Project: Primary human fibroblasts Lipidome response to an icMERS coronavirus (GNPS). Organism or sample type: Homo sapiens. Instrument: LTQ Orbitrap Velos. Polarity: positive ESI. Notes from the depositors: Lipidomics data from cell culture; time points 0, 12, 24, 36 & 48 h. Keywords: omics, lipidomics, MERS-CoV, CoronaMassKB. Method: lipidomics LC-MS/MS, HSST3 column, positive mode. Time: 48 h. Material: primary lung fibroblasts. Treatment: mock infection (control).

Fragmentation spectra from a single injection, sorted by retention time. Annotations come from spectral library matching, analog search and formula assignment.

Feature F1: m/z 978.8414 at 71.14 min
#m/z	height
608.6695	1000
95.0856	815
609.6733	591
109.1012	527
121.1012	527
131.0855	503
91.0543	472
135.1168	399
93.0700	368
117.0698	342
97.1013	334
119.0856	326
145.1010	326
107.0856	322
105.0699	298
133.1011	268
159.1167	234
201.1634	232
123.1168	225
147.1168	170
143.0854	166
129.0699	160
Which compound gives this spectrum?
Ion formula probably C63H112NO6+. Likely class: Glycerolipids.

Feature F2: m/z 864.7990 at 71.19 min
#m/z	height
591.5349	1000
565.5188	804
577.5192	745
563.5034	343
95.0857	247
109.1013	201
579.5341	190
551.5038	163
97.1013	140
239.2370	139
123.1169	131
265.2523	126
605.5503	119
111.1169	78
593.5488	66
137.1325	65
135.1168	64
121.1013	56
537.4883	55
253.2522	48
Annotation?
Main product ions: 591.5349 C38H71O4+, 565.5188 C36H69O4+. [M+NH4]+ of TG 51:1, C54H102O6 (rule-based lipid annotation).

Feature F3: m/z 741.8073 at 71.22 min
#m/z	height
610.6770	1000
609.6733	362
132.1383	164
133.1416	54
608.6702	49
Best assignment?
No confident match or formula.

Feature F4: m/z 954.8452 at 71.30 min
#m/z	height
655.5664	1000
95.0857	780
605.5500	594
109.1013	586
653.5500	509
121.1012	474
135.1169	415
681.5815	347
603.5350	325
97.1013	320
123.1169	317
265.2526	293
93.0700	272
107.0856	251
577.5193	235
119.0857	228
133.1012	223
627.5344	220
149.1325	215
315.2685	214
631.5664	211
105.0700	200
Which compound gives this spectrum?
triacylglycerol; TG 58:5; C61H108O6; [M+NH4]+.

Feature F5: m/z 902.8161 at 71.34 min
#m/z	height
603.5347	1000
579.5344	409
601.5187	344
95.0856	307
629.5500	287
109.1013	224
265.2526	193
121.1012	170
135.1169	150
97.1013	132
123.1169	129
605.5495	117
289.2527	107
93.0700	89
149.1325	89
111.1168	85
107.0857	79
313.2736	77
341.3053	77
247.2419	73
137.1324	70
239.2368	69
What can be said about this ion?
triacylglycerol; TG 54:3; C57H104O6; [M+NH4]+.

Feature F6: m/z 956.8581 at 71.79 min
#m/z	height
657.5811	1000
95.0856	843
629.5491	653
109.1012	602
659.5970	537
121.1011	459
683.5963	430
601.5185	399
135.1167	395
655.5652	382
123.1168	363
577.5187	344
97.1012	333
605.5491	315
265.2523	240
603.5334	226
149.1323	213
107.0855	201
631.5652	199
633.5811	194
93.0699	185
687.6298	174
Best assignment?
Assigned ions: 657.5811 C43H77O4+, 95.0856 C7H11+. triacylglycerol; TG 58:4; C61H110O6; [M+NH4]+.

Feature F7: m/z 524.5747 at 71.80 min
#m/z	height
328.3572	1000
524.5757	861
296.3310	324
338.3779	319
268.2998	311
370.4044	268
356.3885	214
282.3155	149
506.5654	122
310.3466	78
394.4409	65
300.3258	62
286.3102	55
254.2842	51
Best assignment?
Ion formula C35H74NO+; adduct and structure open. Likely class: Organonitrogen compounds.

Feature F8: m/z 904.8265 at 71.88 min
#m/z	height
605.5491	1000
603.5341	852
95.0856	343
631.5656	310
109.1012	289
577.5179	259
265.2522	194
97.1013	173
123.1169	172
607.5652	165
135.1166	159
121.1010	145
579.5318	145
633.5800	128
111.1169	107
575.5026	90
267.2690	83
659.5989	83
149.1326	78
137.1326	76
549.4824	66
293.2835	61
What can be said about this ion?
[M+NH4]+ of TG 54:2, C57H106O6 (rule-based lipid annotation).

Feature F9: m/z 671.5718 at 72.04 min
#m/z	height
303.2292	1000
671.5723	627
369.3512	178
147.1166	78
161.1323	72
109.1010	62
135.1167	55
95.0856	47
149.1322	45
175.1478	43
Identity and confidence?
Level 3: C45H76O2 | [M+Na]+ | CE 18:2 or isomer. (cholesteryl ester)

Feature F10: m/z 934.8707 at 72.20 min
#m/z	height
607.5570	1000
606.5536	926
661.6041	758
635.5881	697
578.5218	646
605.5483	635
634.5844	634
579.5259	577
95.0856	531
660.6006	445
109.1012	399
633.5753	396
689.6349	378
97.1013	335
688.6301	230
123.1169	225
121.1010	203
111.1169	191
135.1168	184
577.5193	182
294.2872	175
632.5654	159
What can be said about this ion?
Precursor ion composition C59H116NO6+; no structure assigned.

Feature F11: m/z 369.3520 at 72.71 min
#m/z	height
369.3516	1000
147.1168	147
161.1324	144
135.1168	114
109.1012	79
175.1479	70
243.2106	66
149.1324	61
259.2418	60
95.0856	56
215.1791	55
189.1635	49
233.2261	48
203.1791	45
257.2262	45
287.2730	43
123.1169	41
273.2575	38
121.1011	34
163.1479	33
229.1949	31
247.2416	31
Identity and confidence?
Fragments: 161.1324 C12H17+, 147.1168 C11H15+. Ion formula C27H45+; adduct and structure open. Likely class: Steroids and steroid derivatives.

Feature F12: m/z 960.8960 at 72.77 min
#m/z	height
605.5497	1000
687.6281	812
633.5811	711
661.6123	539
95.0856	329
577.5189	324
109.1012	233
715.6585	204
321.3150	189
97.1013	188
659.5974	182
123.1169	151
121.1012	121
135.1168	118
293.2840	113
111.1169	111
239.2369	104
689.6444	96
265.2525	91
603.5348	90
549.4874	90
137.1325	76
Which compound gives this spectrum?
Assigned ions: 687.6281 C45H83O4+, 633.5811 C41H77O4+, 605.5497 C39H73O4+. Level 3: TG 58:2 | C61H114O6 | [M+NH4]+.

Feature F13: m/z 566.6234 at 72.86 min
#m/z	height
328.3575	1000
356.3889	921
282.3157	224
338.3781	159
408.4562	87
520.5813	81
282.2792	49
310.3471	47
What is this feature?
Assigned ions: 356.3889 C23H50NO+, 338.3781 C23H48N+, 328.3575 C21H46NO+, 282.3157 C19H40N+. Ion formula C38H80NO+; adduct and structure open. Likely class: Organonitrogen compounds.
Possible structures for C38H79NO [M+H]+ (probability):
- 0.07 N-ethyl-N-octadecyloctadecan-1-amine oxide, CCCCCCCCCCCCCCCCCC[N+]([O-])(CC)CCCCCCCCCCCCCCCCCC
- 0.05 N-ethoxy-N-octadecyloctadecan-1-amine, CCCCCCCCCCCCCCCCCCN(CCCCCCCCCCCCCCCCCC)OCC
- 0.88 other

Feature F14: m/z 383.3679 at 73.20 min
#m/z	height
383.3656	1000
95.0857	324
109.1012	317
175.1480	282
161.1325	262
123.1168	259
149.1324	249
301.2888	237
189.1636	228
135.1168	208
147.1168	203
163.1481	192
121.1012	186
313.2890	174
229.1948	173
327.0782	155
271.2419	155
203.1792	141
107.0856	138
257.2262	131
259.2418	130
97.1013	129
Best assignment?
Ion formula C28H47+; adduct and structure open. Likely class: Steroids and steroid derivatives.
Possible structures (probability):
- 0.11 Campesterol, CC(C)C(C)CCC(C)C1CCC2C3CC=C4CC(O)CCC4(C)C3CCC12C as [M+H-H2O]+
- 0.05 6alpha-hydroxycampestanol, CC(C)C(C)CCC(C)C1CCC2C3CC(O)C4CC(O)CCC4(C)C3CCC12C as [M+H-2H2O]+
- 0.04 CC1=CCC2(C)C(=CCC3C2CCC2(C)C(C(C)CCCC(C)C)CCC32)C1 as [M+H]+
- 0.80 other

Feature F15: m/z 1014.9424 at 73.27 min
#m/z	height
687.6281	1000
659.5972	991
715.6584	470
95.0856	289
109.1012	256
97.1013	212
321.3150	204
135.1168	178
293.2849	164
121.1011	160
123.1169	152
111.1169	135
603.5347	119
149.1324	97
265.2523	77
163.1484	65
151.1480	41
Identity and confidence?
Lipid: TG 62:3 (C65H120O6, [M+NH4]+).

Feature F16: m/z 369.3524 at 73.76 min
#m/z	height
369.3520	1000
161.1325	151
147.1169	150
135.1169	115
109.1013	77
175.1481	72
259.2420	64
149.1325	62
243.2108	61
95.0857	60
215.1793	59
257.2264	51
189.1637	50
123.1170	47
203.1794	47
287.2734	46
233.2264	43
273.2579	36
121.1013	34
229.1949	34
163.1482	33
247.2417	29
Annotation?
Ion formula C27H45+; adduct and structure open. Likely class: Steroids and steroid derivatives.

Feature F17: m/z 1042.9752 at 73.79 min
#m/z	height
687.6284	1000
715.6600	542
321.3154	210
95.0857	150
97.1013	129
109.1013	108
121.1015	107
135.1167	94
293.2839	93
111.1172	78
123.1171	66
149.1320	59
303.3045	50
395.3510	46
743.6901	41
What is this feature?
Ion C67H128NO6+, likely [M+NH4]+ of C67H124O6; structure open. Likely class: Glycerolipids.

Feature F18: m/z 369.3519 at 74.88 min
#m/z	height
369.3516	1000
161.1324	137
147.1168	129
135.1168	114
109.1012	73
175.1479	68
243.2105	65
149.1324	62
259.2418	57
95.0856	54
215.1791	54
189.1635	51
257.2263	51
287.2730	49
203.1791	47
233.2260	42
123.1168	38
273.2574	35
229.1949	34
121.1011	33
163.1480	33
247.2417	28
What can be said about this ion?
Ion formula C27H45+; adduct and structure open. Likely class: Steroids and steroid derivatives.

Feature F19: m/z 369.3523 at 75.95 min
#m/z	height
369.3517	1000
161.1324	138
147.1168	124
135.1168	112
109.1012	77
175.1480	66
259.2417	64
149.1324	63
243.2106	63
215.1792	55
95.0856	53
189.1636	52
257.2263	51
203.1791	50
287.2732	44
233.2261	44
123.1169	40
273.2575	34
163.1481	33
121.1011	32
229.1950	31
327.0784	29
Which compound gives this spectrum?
Assigned ions: 259.2417 C19H31+, 175.1480 C13H19+, 161.1324 C12H17+, 147.1168 C11H15+, 135.1168 C10H15+, 109.1012 C8H13+. Ion formula C27H45+; adduct and structure open. Likely class: Steroids and steroid derivatives.

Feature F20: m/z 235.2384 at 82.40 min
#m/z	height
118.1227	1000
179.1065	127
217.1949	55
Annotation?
Ion formula C12H31N2O2+; adduct and structure open.

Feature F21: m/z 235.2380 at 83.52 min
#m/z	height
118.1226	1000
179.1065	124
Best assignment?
Ion formula C12H31N2O2+; adduct and structure open.

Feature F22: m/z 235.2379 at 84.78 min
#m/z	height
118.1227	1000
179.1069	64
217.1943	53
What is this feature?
Ion formula C12H31N2O2+; adduct and structure open.

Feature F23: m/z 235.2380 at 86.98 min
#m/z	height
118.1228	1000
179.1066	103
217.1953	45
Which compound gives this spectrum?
Ion formula C12H31N2O2+; adduct and structure open.

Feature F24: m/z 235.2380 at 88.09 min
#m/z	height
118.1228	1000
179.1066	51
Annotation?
Ion formula C12H31N2O2+; adduct and structure open.

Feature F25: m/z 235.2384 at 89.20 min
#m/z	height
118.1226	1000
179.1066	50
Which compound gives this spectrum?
Ion formula C12H31N2O2+; adduct and structure open.
